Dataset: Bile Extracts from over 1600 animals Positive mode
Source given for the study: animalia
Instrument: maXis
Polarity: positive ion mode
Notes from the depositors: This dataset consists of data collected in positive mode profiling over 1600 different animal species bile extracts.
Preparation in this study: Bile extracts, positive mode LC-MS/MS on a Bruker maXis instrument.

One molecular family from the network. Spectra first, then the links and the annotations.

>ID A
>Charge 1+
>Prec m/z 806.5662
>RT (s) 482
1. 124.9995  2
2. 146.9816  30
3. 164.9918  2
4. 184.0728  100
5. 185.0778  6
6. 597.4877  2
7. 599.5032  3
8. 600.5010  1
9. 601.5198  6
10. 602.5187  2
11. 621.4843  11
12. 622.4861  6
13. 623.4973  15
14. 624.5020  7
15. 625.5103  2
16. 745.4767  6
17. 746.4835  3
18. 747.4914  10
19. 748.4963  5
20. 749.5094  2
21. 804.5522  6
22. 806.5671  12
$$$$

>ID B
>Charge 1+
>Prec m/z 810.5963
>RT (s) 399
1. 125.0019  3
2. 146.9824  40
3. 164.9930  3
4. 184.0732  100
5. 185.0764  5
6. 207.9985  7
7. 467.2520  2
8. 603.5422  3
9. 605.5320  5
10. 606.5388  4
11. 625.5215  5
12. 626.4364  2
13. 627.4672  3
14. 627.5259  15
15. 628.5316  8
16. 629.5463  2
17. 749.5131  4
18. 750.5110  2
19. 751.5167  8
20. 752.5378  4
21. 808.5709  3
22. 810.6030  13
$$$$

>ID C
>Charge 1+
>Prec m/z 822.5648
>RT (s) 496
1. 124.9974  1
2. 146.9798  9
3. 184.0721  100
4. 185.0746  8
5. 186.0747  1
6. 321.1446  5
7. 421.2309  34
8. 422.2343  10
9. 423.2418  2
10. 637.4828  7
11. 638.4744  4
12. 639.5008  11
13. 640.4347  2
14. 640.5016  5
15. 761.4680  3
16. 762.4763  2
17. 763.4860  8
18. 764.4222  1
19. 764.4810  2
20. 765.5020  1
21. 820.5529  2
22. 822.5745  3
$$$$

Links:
B vs A: delta m/z 4.0302, +H4
C vs A: delta m/z 15.9986, +O

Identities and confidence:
A: Ion C46H81NO8P+, likely [M+H]+ of C46H80NO8P; structure open. Likely class: Glycerophospholipids.
B: Ion C46H85NO8P+, likely [M+H]+ of C46H84NO8P; structure open.
C: Lipid PC 38:6;O (C46H80NO9P, [M+H]+); chains and positions are not fixed.
